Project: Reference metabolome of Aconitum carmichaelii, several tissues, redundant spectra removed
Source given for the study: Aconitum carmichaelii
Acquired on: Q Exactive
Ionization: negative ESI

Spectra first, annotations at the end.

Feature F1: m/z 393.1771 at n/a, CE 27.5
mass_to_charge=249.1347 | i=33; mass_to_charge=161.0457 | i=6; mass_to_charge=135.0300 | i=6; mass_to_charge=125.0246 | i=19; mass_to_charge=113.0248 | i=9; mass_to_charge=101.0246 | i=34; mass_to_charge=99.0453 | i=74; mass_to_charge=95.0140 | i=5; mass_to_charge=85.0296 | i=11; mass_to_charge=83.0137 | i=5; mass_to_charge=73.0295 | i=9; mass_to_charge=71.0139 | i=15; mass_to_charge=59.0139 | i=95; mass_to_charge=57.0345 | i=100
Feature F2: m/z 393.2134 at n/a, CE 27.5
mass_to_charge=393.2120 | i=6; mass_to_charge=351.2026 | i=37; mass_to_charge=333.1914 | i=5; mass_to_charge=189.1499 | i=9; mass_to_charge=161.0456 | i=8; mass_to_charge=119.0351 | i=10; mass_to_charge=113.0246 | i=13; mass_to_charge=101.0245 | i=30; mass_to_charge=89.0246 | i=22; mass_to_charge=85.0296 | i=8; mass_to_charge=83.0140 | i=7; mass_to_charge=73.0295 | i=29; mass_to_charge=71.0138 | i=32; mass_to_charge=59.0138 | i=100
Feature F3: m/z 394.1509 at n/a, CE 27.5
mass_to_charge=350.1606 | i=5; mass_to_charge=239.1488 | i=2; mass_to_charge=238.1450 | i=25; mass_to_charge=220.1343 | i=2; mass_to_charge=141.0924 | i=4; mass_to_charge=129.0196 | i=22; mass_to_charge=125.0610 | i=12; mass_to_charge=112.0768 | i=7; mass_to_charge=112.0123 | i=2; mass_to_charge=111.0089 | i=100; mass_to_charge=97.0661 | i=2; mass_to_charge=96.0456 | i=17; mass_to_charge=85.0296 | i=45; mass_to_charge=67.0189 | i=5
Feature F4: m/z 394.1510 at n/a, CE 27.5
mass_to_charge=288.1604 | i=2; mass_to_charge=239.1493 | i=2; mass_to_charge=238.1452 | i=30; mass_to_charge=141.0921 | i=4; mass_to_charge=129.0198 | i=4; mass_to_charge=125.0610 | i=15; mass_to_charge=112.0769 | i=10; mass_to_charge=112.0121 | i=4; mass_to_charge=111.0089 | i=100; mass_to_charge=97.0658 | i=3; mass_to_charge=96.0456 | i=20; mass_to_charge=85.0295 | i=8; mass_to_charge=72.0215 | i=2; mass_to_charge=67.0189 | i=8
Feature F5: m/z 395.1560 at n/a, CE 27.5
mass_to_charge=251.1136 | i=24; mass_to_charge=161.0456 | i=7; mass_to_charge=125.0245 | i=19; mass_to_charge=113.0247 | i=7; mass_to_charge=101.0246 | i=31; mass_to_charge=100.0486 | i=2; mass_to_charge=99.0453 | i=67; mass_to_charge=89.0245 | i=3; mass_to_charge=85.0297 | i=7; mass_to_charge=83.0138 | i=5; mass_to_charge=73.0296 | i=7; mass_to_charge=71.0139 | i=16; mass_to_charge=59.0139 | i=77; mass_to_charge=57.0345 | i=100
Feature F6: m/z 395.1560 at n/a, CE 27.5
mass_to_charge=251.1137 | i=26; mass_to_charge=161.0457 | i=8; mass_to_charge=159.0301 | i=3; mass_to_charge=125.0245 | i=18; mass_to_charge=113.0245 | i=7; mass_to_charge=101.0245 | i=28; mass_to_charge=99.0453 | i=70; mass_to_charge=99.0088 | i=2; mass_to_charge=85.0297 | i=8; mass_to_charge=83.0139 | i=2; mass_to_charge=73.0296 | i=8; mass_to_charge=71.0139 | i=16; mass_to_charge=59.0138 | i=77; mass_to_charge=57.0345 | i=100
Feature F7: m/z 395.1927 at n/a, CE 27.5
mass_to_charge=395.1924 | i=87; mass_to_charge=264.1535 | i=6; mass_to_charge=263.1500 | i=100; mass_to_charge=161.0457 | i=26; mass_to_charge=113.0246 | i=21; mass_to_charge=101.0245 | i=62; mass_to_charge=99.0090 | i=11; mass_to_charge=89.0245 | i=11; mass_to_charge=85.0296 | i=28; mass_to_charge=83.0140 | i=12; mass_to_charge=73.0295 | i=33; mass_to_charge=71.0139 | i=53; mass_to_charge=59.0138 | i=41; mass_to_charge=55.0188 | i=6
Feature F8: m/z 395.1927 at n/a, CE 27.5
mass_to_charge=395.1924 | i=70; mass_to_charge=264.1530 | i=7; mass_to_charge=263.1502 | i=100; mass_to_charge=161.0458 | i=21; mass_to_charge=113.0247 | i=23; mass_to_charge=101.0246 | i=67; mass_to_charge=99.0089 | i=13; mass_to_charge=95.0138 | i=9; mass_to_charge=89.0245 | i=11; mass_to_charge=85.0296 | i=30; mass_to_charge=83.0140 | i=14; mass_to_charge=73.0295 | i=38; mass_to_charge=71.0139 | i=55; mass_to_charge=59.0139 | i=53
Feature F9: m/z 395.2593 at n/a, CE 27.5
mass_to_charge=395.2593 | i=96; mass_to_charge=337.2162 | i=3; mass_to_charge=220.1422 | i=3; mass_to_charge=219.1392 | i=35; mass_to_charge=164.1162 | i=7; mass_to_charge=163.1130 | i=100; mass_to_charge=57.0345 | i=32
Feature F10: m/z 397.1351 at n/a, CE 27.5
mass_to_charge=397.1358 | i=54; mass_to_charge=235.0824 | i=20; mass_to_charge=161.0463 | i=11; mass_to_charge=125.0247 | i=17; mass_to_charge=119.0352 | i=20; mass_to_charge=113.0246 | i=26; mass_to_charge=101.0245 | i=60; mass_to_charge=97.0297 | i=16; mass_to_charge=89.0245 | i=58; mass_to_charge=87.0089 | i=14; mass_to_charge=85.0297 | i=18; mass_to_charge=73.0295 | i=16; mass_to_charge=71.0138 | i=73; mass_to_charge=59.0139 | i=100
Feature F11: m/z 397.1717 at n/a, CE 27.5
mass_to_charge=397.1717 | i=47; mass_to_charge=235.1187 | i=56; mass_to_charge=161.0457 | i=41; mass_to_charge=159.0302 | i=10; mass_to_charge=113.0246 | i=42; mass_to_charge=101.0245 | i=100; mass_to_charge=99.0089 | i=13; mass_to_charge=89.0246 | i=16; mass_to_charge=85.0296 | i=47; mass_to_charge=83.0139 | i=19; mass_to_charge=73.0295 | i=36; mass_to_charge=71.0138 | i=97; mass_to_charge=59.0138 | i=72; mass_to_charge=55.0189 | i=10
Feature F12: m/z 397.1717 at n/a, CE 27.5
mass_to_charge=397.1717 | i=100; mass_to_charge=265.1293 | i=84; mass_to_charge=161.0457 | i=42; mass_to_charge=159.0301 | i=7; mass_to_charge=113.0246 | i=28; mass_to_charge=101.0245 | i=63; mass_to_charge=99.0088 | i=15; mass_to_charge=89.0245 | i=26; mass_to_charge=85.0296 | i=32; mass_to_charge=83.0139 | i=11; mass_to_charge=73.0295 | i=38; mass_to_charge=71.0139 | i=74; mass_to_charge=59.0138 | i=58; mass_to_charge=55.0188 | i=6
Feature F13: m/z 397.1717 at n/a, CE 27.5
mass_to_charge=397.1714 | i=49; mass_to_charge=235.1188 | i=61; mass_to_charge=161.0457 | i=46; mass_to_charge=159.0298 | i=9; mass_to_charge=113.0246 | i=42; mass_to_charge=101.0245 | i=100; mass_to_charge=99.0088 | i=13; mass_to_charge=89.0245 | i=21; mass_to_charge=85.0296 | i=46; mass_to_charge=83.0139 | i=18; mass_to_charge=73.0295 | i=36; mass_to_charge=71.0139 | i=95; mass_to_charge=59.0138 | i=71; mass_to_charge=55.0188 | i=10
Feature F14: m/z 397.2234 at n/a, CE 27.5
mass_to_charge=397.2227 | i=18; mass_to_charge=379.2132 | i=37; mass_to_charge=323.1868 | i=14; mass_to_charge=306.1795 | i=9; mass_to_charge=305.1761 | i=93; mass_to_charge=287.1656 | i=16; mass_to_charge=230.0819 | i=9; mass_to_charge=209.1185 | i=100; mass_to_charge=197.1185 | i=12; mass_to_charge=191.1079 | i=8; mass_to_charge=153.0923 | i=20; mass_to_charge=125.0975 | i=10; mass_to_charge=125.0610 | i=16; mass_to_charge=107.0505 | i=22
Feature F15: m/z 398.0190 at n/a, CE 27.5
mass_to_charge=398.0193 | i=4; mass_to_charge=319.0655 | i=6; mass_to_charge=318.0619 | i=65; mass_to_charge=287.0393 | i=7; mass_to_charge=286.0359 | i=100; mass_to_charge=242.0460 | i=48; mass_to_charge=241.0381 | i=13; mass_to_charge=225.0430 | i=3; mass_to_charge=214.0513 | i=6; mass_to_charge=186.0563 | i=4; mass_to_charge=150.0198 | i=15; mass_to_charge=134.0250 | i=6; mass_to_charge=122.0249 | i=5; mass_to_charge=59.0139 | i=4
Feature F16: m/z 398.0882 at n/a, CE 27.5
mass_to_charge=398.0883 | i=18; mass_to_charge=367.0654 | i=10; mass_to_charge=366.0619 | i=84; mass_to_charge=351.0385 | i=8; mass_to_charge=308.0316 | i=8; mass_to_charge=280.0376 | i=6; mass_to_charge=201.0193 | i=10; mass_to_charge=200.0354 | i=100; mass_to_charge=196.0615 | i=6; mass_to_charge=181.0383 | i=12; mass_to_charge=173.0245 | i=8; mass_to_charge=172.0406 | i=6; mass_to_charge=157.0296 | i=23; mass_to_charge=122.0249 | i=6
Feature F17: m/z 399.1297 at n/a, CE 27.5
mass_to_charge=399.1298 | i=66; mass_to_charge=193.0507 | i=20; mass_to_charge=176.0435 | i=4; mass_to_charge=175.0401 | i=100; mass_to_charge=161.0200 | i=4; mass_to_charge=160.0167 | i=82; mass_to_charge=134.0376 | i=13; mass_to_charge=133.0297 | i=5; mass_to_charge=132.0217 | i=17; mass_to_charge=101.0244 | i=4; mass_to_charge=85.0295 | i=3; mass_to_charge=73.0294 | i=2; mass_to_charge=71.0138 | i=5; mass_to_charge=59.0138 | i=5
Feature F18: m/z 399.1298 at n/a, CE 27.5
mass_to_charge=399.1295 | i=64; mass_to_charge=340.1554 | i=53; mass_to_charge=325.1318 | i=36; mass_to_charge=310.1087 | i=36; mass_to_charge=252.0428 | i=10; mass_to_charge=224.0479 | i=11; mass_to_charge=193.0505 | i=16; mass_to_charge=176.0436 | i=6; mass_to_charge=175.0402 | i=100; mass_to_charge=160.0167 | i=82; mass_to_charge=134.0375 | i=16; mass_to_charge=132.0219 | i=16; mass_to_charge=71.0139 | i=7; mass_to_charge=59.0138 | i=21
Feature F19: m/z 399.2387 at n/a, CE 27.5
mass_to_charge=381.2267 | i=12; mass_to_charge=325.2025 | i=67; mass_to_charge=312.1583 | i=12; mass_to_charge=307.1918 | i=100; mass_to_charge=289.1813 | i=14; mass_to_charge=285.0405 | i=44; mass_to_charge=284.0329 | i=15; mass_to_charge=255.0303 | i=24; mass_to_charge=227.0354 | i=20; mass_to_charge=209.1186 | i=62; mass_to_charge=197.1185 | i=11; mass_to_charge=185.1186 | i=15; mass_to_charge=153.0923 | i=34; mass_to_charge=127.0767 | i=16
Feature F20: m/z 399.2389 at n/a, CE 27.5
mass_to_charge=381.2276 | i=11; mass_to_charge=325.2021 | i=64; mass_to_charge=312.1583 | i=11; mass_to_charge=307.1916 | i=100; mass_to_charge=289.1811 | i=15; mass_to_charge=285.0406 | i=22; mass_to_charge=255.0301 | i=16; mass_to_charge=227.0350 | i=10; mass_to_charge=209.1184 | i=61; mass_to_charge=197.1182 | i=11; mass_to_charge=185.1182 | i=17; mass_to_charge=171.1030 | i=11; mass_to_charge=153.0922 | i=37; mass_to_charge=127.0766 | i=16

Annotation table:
F1 (393.1771): Ion C17H29O10-, likely [M-H]- of C17H30O10; structure open. Likely class: Saccharolipids.
Peak formulas, by exact mass: 249.1347 C11H21O6- (loss of C6H8O4) | 161.0457 C6H9O5- | 135.0300 C4H7O5- | 125.0246 C6H5O3- | 113.0248 C5H5O3- | 101.0246 C4H5O3- | 99.0453 C5H7O2- | 95.0140 C5H3O2- | 85.0296 C4H5O2- | 83.0137 C4H3O2- | 73.0295 C3H5O2- | 71.0139 C3H3O2- | 59.0139 C2H3O2- | 57.0345 C3H5O-
Candidates for C17H30O10 [M-H]-, with the chance of each: CCCC(C)OC1OC(COC(=O)CC(C)(O)CC(=O)O)C(O)C(O)C1O: 0.34 | CC(C)CCOC1OC(COC(=O)CC(C)(O)CC(=O)O)C(O)C(O)C1O (in silico): 0.03 | none of these: 0.63
F2 (393.2134): The ion is C18H33O9-.
Peak formulas, by exact mass: 393.2120 C18H33O9- (precursor) | 351.2026 C16H31O8- (loss of C2H2O) | 333.1914 C16H29O7- (loss of C2H4O2) | 189.1499 C10H21O3- | 161.0456 C6H9O5- | 119.0351 C4H7O4- | 113.0246 C5H5O3- | 101.0245 C4H5O3- | 89.0246 C3H5O3- | 85.0296 C4H5O2- | 83.0140 C4H3O2- | 73.0295 C3H5O2- | 71.0138 C3H3O2- | 59.0138 C2H3O2-
Candidates, with the chance of each: CC(CCCCCCCC(O)CC(=O)O)OC1OC(CO)C(O)C(O)C1O as [M-H]- (in silico): 0.09 | p-Menthane-7,8-diol 8-glucoside, CC(C)(OC1OC(CO)C(O)C(O)C1O)C1CCC(CO)CC1 as [M+CH3COO]-: 0.04 | none of these: 0.87
F3 (394.1509): Ion C19H24NO8-, likely [M-H]- of C19H25NO8; structure open.
Peak formulas, by exact mass: 350.1606 C18H24NO6- (loss of CO2) | 238.1450 C13H20NO3- (loss of C6H4O5) | 129.0196 C5H5O4- | 125.0610 C7H9O2- | 112.0768 C6H10NO- | 111.0089 C5H3O3- | 96.0456 C5H6NO- | 85.0296 C4H5O2- | 67.0189 C4H3O-
F4 (394.1510): Ion C19H24NO8-, likely [M-H]- of C19H25NO8; structure open. Estimated probability 0.97.
Peak formulas, by exact mass: 238.1452 C13H20NO3- (loss of C6H4O5) | 141.0921 C8H13O2- | 125.0610 C7H9O2- | 112.0769 C6H10NO- | 111.0089 C5H3O3- | 96.0456 C5H6NO- | 85.0295 C4H5O2- | 67.0189 C4H3O-
F5 (395.1560): The ion is C16H27O11-.
Peak formulas, by exact mass: 251.1136 C10H19O7- (loss of C6H8O4) | 161.0456 C6H9O5- | 125.0245 C6H5O3- | 113.0247 C5H5O3- | 101.0246 C4H5O3- | 99.0453 C5H7O2- | 85.0297 C4H5O2- | 83.0138 C4H3O2- | 73.0296 C3H5O2- | 71.0139 C3H3O2- | 59.0139 C2H3O2- | 57.0345 C3H5O-
F6 (395.1560): The ion is C16H27O11-. Estimated probability 1.00.
Peak formulas, by exact mass: 251.1137 C10H19O7- (loss of C6H8O4) | 161.0457 C6H9O5- | 125.0245 C6H5O3- | 113.0245 C5H5O3- | 101.0245 C4H5O3- | 99.0453 C5H7O2- | 85.0297 C4H5O2- | 73.0296 C3H5O2- | 71.0139 C3H3O2- | 59.0138 C2H3O2- | 57.0345 C3H5O-
F7 (395.1927): Ion C17H31O10-, likely [M-H]- of C17H32O10; structure open. Likely class: Fatty Acyls.
Peak formulas, by exact mass: 395.1924 C17H31O10- (precursor) | 263.1500 C12H23O6- (loss of C5H8O4) | 161.0457 C6H9O5- | 113.0246 C5H5O3- | 101.0245 C4H5O3- | 99.0090 C4H3O3- | 89.0245 C3H5O3- | 85.0296 C4H5O2- | 83.0140 C4H3O2- | 73.0295 C3H5O2- | 71.0139 C3H3O2- | 59.0138 C2H3O2- | 55.0188 C3H3O-
F8 (395.1927): Ion C17H31O10-, likely [M-H]- of C17H32O10; structure open. Likely class: Fatty Acyls.
Peak formulas, by exact mass: 395.1924 C17H31O10- (precursor) | 263.1502 C12H23O6- (loss of C5H8O4) | 161.0458 C6H9O5- | 113.0247 C5H5O3- | 101.0246 C4H5O3- | 99.0089 C4H3O3- | 95.0138 C5H3O2- | 89.0245 C3H5O3- | 85.0296 C4H5O2- | 83.0140 C4H3O2- | 73.0295 C3H5O2- | 71.0139 C3H3O2- | 59.0139 C2H3O2-
F9 (395.2593): Ion C26H35O3-, likely [M-H]- of C26H36O3; structure open.
Peak formulas, by exact mass: 395.2593 C26H35O3- (precursor) | 219.1392 C14H19O2- (loss of C12H16O) | 163.1130 C11H15O- | 57.0345 C3H5O-
F10 (397.1351): The ion is C15H25O12-.
Peak formulas, by exact mass: 397.1358 C15H25O12- (precursor) | 235.0824 C9H15O7- (loss of C6H10O5) | 161.0463 C6H9O5- | 125.0247 C6H5O3- | 119.0352 C4H7O4- | 113.0246 C5H5O3- | 101.0245 C4H5O3- | 97.0297 C5H5O2- | 89.0245 C3H5O3- | 87.0089 C3H3O3- | 85.0297 C4H5O2- | 73.0295 C3H5O2- | 71.0138 C3H3O2- | 59.0139 C2H3O2-
F11 (397.1717): The ion is C16H29O11-. Estimated probability 1.00.
Peak formulas, by exact mass: 397.1717 C16H29O11- (precursor) | 235.1187 C10H19O6- (loss of C6H10O5) | 161.0457 C6H9O5- | 159.0302 C6H7O5- | 113.0246 C5H5O3- | 101.0245 C4H5O3- | 99.0089 C4H3O3- | 89.0246 C3H5O3- | 85.0296 C4H5O2- | 83.0139 C4H3O2- | 73.0295 C3H5O2- | 71.0138 C3H3O2- | 59.0138 C2H3O2- | 55.0189 C3H3O-
F12 (397.1717): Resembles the [M-H]- spectrum of a known compound (CCCOC1OC(CO)C(O)C(O)C1OC1OCC(O)C(O)C1O, m/z 353.1453); the precursor differs by +C2H4O. So [M-H]- of C16H30O11. The formula is firmer than the structure.
Peak formulas, by exact mass: 397.1717 C16H29O11- (precursor) | 265.1293 C11H21O7- (loss of C5H8O4) | 161.0457 C6H9O5- | 159.0301 C6H7O5- | 113.0246 C5H5O3- | 101.0245 C4H5O3- | 99.0088 C4H3O3- | 89.0245 C3H5O3- | 85.0296 C4H5O2- | 83.0139 C4H3O2- | 73.0295 C3H5O2- | 71.0139 C3H3O2- | 59.0138 C2H3O2- | 55.0188 C3H3O-
F13 (397.1717): The ion is C16H29O11-. Estimated probability 1.00.
Peak formulas, by exact mass: 397.1714 C16H29O11- (precursor) | 235.1188 C10H19O6- (loss of C6H10O5) | 161.0457 C6H9O5- | 159.0298 C6H7O5- | 113.0246 C5H5O3- | 101.0245 C4H5O3- | 99.0088 C4H3O3- | 89.0245 C3H5O3- | 85.0296 C4H5O2- | 83.0139 C4H3O2- | 73.0295 C3H5O2- | 71.0139 C3H3O2- | 59.0138 C2H3O2- | 55.0188 C3H3O-
F14 (397.2234): The ion is C21H33O7-. Estimated probability 1.00.
Peak formulas, by exact mass: 397.2227 C21H33O7- (precursor) | 379.2132 C21H31O6- (loss of H2O) | 323.1868 C18H27O5- (loss of C3H6O2) | 305.1761 C18H25O4- (loss of C3H8O3) | 287.1656 C18H23O3- (loss of C3H10O4) | 209.1185 C12H17O3- (loss of C9H16O4) | 197.1185 C11H17O3- | 191.1079 C12H15O2- | 153.0923 C9H13O2- | 125.0975 C8H13O- | 125.0610 C7H9O2- | 107.0505 C7H7O-
F15 (398.0190): C15H12NO10S- fits the precursor and fragments; [M-H]- of C15H13NO10S. Structure not assigned.
Peak formulas, by exact mass: 398.0193 C15H12NO10S- (precursor) | 318.0619 C15H12NO7- (loss of SO3) | 286.0359 C14H8NO6- (loss of CH4O4S) | 242.0460 C13H8NO4- (loss of C2H4O6S) | 241.0381 C13H7NO4-• | 214.0513 C12H8NO3- (loss of C3H4O7S) | 150.0198 C7H4NO3- | 134.0250 C7H4NO2- | 122.0249 C6H4NO2-
F16 (398.0882): The ion is C20H16NO8-.
Peak formulas, by exact mass: 398.0883 C20H16NO8- (precursor) | 366.0619 C19H12NO7- (loss of CH4O) | 200.0354 C11H6NO3- (loss of C9H10O5) | 196.0615 C9H10NO4- | 181.0383 C8H7NO4-• | 172.0406 C10H6NO2- | 122.0249 C6H4NO2-
Candidates for C20H17NO8 [M-H]-, with the chance of each: tetramethyl 9H-carbazole-1,2,3,4-tetracarboxylate, COC(=O)c1c(C(=O)OC)c(C(=O)OC)c2c([nH]c3ccccc32)c1C(=O)OC: 0.14 | none of these: 0.86
F17 (399.1297): Ion C18H23O10-, likely [M-H]- of C18H24O10; structure open. Likely class: Cinnamic acids and derivatives.
Peak formulas, by exact mass: 399.1298 C18H23O10- (precursor) | 193.0507 C10H9O4- | 175.0401 C10H7O3- | 134.0376 C8H6O2-• | 133.0297 C8H5O2- | 101.0244 C4H5O3- | 71.0138 C3H3O2- | 59.0138 C2H3O2-
Candidates for C18H24O10 [M-H]-, with the chance of each: COc1cc(C=CC(=O)OCCOC2OC(CO)C(O)C(O)C2O)ccc1O (in silico): 0.13 | none of these: 0.87
F18 (399.1298): Ion C18H23O10-, likely [M-H]- of C18H24O10; structure open. Estimated probability 0.94.
Peak formulas, by exact mass: 399.1295 C18H23O10- (precursor) | 193.0505 C10H9O4- | 175.0402 C10H7O3- | 134.0375 C8H6O2-• | 71.0139 C3H3O2- | 59.0138 C2H3O2-
Candidates for C18H24O10 [M-H]-, with the chance of each: COc1cc(C=CC(=O)OCCOC2OC(CO)C(O)C(O)C2O)ccc1O (in silico): 0.13 | none of these: 0.87
F19 (399.2387): The ion is C21H35O7-. Estimated probability 1.00.
Peak formulas, by exact mass: 325.2025 C18H29O5- (loss of C3H6O2) | 312.1583 C16H24O6-• | 307.1918 C18H27O4- (loss of C3H8O3) | 289.1813 C18H25O3- (loss of C3H10O4) | 209.1186 C12H17O3- (loss of C9H18O4) | 197.1185 C11H17O3- | 185.1186 C10H17O3- | 153.0923 C9H13O2- | 127.0767 C7H11O2-
F20 (399.2389): The ion is C21H35O7-.
Peak formulas, by exact mass: 381.2276 C21H33O6- (loss of H2O) | 325.2021 C18H29O5- (loss of C3H6O2) | 312.1583 C16H24O6-• | 307.1916 C18H27O4- (loss of C3H8O3) | 289.1811 C18H25O3- (loss of C3H10O4) | 209.1184 C12H17O3- (loss of C9H18O4) | 197.1182 C11H17O3- | 185.1182 C10H17O3- | 171.1030 C9H15O3- | 153.0922 C9H13O2- | 127.0766 C7H11O2-
